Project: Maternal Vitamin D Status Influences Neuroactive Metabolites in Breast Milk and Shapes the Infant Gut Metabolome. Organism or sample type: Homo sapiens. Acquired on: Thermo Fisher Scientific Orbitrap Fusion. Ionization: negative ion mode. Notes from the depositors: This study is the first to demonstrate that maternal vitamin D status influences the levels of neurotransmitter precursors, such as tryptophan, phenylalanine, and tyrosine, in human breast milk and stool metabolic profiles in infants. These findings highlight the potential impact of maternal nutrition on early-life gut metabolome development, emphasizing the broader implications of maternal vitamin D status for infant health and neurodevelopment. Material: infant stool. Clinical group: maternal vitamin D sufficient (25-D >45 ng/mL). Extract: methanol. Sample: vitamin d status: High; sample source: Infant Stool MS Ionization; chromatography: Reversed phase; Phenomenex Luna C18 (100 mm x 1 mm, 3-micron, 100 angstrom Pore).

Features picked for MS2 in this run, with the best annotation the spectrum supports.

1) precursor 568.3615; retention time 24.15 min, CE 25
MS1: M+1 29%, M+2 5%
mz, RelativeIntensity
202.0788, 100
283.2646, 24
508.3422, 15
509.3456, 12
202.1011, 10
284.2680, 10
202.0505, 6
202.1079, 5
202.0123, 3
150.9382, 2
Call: LPC 18:0, C26H54NO7P, [M+HCOO]-; lysophosphatidylcholine by its class-specific fragments.
Fragment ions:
- 202.0505 C11H8NO3-

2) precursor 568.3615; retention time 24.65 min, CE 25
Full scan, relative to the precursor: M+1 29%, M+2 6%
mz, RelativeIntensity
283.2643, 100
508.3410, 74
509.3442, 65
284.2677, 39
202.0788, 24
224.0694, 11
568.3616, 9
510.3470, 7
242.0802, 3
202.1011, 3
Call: Lipid: LPC 18:0 (C26H54NO7P, [M+HCOO]-). Branching and the place of the chain on the backbone are not determined.
Fragment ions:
- 224.0694 C7H15NO5P-
- 283.2643 C18H35O2-
- 508.3410 C25H51NO7P- (loss of C2H4O2)
- 568.3616 C27H55NO9P- precursor

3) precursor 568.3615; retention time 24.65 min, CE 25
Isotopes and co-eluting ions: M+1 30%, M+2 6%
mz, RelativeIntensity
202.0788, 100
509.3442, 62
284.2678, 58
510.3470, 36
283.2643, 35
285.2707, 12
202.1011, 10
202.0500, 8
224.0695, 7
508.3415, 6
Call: [M+HCOO]- of LPC 18:0, C26H54NO7P (rule-based lipid annotation).
Fragment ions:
- 202.0500 C11H8NO3-
- 224.0695 C7H15NO5P-
- 283.2643 C18H35O2-

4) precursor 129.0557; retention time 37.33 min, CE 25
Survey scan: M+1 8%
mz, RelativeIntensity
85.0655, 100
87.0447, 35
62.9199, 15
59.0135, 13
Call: C6H9O3-; most likely C6H10O3 as [M-H]-. No structure assigned.
Fragment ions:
- 59.0135 C2H3O2- (loss of C4H6O)
- 85.0655 C5H9O- (loss of CO2)
- 87.0447 C4H7O2- (loss of C2H2O)

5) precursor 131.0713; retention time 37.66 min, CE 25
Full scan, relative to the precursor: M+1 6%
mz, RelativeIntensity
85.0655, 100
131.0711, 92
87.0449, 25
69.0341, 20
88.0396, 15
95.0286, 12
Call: Composition C6H11O3-; not identified further.
Fragment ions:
- 69.0341 C4H5O- (loss of C2H6O2)
- 85.0655 C5H9O- (loss of CH2O2)
- 87.0449 C4H7O2- (loss of C2H4O)
- 131.0711 C6H11O3- precursor

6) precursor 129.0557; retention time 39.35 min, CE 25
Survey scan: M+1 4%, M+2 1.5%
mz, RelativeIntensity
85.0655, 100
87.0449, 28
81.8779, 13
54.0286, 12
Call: C6H9O3-; most likely C6H10O3 as [M-H]-. No structure assigned.
Fragment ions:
- 85.0655 C5H9O- (loss of CO2)
- 87.0449 C4H7O2- (loss of C2H2O)
